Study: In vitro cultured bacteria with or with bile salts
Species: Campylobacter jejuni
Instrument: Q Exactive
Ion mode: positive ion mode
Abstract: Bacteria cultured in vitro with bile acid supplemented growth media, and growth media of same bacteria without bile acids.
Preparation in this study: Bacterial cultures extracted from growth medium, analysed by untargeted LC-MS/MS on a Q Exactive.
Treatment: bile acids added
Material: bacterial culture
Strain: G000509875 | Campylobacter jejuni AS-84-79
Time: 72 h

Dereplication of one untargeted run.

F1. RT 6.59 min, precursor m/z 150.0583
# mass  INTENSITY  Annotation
55.0858  6
56.0500  95  C3H6N+ (C2H6O2S lost)
61.0111  28  C2H5S+ (C3H7NO2 lost)
72.1032  7
74.0602  12  C3H8NO+ (C2H4OS lost)
81.9295  8
87.0042  13
87.0263  8  C4H7S+ (CH5NO2 lost)
88.0043  76
89.0597  28  C4H9O2+ (CH3NS lost)
91.8888  15
97.0096  31
100.0243  26
102.0550  29  C4H8NO2+ (CH4S lost)
104.0529  90  C4H10NS+ (CH2O2 lost)
105.0036  11
109.0758  10
111.0203  35
113.9639  12
115.9643  27
128.0194  37
129.0970  7
133.0320  100  C5H9O2S+ (NH3 lost)
133.9751  13
138.9805  11
150.0585  20  C5H12NO2S+ (precursor)
Interpretation: Ion C5H12NO2S+, likely [M+H]+ of C5H11NO2S; structure open. Estimated probability 0.97.
Possible structures for C5H11NO2S [M+H]+ (probability): Methionine, CSCCC(N)C(=O)O, p=0.48; not listed, p=0.52

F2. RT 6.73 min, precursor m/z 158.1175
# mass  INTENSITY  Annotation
56.0500  27  C3H6N+
69.0702  9  C5H9+ (C3H7NO2 lost)
70.0655  9  C4H8N+ (C4H8O2 lost)
72.0811  18  C4H10N+ (C4H6O2 lost)
86.0965  50  C5H12N+ (C3H4O2 lost)
90.9767  73
98.0965  11  C6H12N+ (C2H4O2 lost)
102.0551  24  C4H8NO2+ (C4H8 lost)
102.0914  8  C5H12NO+ (C3H4O lost)
112.1122  100  C7H14N+ (CH2O2 lost)
113.1154  8
114.0914  8  C6H12NO+ (C2H4O lost)
130.1232  7  C7H16NO+ (CO lost)
158.1177  18  C8H16NO2+ (precursor)
Interpretation: Ion C8H16NO2+, likely [M+H]+ of C8H15NO2; structure open. Estimated probability 0.90.
Possible structures for C8H15NO2 [M+H]+ (probability): 2-(ethenylamino)-4-methylpentanoic acid, C=CNC(CC(C)C)C(=O)O, p=0.11; 2-methyl-4-(2-methylpropyl)-1,3-oxazolidin-5-one, CC(C)CC1NC(C)OC1=O, p=0.11; not listed, p=0.78

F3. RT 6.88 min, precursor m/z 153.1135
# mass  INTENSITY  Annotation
60.8853  7
70.0655  19  C4H8N+ (C3H5N3 lost)
71.0606  8  C3H7N2+ (C4H6N2 lost)
72.0811  16  C4H10N+ (C3H3N3 lost)
72.9374  9
83.0605  10  C4H7N2+ (C3H6N2 lost)
85.0761  14  C4H9N2+ (C3H4N2 lost)
87.9175  7
88.0043  11
89.0020  41
90.0008  7
95.0603  19  C5H7N2+ (C2H6N2 lost)
98.0073  23
100.0140  19
101.0117  10
110.0714  35  C5H8N3+ (C2H5N lost)
111.0793  28
111.0917  44  C6H11N2+ (CH2N2 lost)
112.0871  100  C5H10N3+ (C2H3N lost)
113.1073  11  C6H13N2+ (CN2 lost)
113.9639  27
114.1031  11  C5H12N3+ (C2HN lost)
117.9596  18
136.0872  17  C7H10N3+ (NH3 lost)
153.1135  66  C7H13N4+ (precursor)
Interpretation: Composition C7H13N4+; not identified further. Estimated probability 1.00.

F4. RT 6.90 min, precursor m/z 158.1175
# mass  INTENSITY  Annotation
56.0500  24  C3H6N+
69.0702  10  C5H9+ (C3H7NO2 lost)
70.0654  6  C4H8N+ (C4H8O2 lost)
72.0810  9  C4H10N+ (C4H6O2 lost)
86.0965  41  C5H12N+ (C3H4O2 lost)
87.0553  6
90.9767  88
98.0964  7  C6H12N+ (C2H4O2 lost)
102.0550  21  C4H8NO2+ (C4H8 lost)
102.0915  8  C5H12NO+ (C3H4O lost)
112.1122  100  C7H14N+ (CH2O2 lost)
113.1155  6
114.0915  7  C6H12NO+ (C2H4O lost)
130.1230  9  C7H16NO+ (CO lost)
158.1176  21  C8H16NO2+ (precursor)
Interpretation: Ion C8H16NO2+, likely [M+H]+ of C8H15NO2; structure open. Estimated probability 0.90.
Possible structures for C8H15NO2 [M+H]+ (probability): 2-(ethenylamino)-4-methylpentanoic acid, C=CNC(CC(C)C)C(=O)O, p=0.11; 2-methyl-4-(2-methylpropyl)-1,3-oxazolidin-5-one, CC(C)CC1NC(C)OC1=O, p=0.11; not listed, p=0.78

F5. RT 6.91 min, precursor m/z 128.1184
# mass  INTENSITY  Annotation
59.0608  26  C2H7N2+ (C4H7N lost)
60.0448  11
70.0654  44  C4H8N+ (C2H6N2 lost)
72.0810  5  C4H10N+ (C2H4N2 lost)
82.0653  9  C5H8N+ (CH6N2 lost)
83.0604  8  C4H7N2+ (C2H7N lost)
84.0445  11
84.0808  10  C5H10N+ (CH4N2 lost)
85.0761  33  C4H9N2+ (C2H5N lost)
86.0601  7
87.0918  5  C4H11N2+ (C2H3N lost)
111.0918  100  C6H11N2+ (NH3 lost)
112.0951  8
128.1185  12  C6H14N3+ (precursor)
Interpretation: Composition C6H14N3+; not identified further. Estimated probability 1.00.
Possible structures for C6H13N3 [M+H]+ (probability): 2-(2-methyl-4,5-dihydroimidazol-1-yl)ethanamine, CC1=NCCN1CCN, p=0.10; not listed, p=0.90

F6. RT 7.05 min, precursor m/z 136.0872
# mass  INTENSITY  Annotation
54.0343  7  C3H4N+ (C4H6N2 lost)
55.0296  3  C2H3N2+ (C5H7N lost)
55.0421  6
56.0499  11  C3H6N+ (C4H4N2 lost)
67.0295  2  C3H3N2+ (C4H7N lost)
68.0498  21  C4H6N+ (C3H4N2 lost)
69.0450  9  C3H5N2+ (C4H5N lost)
70.0290  7
81.0449  6  C4H5N2+ (C3H5N lost)
82.0652  3  C5H8N+ (C2H2N2 lost)
82.9521  3
83.0605  6  C4H7N2+ (C3H3N lost)
83.9895  2
91.0543  3
91.8904  3
93.0447  14  C5H5N2+ (C2H5N lost)
93.0700  3
94.0525  6  C5H6N2+•
95.0604  52  C5H7N2+ (C2H3N lost)
96.0556  23  C4H6N3+ (C3H4 lost)
96.0682  33
97.0396  8
97.0716  3
97.0759  5  C5H9N2+ (C2HN lost)
107.0605  3  C6H7N2+ (CH3N lost)
108.0682  4
109.0762  43  C6H9N2+ (HCN lost)
110.0602  2
110.0715  7  C5H8N3+ (C2H2 lost)
111.0554  41
117.9015  3
119.0606  3  C7H7N2+ (NH3 lost)
120.0555  3  C6H6N3+ (CH4 lost)
121.0763  6
134.0717  9
136.0872  100  C7H10N3+ (precursor)
Interpretation: Composition C7H10N3+; not identified further. Estimated probability 0.94.

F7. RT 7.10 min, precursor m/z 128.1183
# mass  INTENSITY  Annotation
59.0608  24  C2H7N2+ (C4H7N lost)
60.0448  16
70.0654  55  C4H8N+ (C2H6N2 lost)
82.0653  4  C5H8N+ (CH6N2 lost)
83.0605  10  C4H7N2+ (C2H7N lost)
84.0809  5  C5H10N+ (CH4N2 lost)
85.0761  38  C4H9N2+ (C2H5N lost)
111.0918  100  C6H11N2+ (NH3 lost)
112.0950  6
128.1184  12  C6H14N3+ (precursor)
Interpretation: Composition C6H14N3+; not identified further. Estimated probability 1.00.
Possible structures for C6H13N3 [M+H]+ (probability): 2-(2-methyl-4,5-dihydroimidazol-1-yl)ethanamine, CC1=NCCN1CCN, p=0.10; not listed, p=0.90

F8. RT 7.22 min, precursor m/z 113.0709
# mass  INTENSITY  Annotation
54.0343  14  C3H4N+ (C2H5NO lost)
56.0500  7  C3H6N+ (C2H3NO lost)
58.0656  19  C3H8N+ (C2HNO lost)
68.0498  6  C4H6N+ (CH3NO lost)
69.0451  6  C3H5N2+ (C2H4O lost)
70.0654  35  C4H8N+ (HNCO lost)
71.0606  19  C3H7N2+ (C2H2O lost)
72.0810  12
73.0763  5
83.0605  100  C4H7N2+ (CH2O lost)
84.0638  6
85.0760  8  C4H9N2+ (CO lost)
89.0020  5
95.0604  21  C5H7N2+ (H2O lost)
96.0807  23
97.0761  9
113.0711  23  C5H9N2O+ (precursor)
Interpretation: Ion C5H9N2O+, likely [M+H]+ of C5H8N2O; structure open. Estimated probability 0.77.
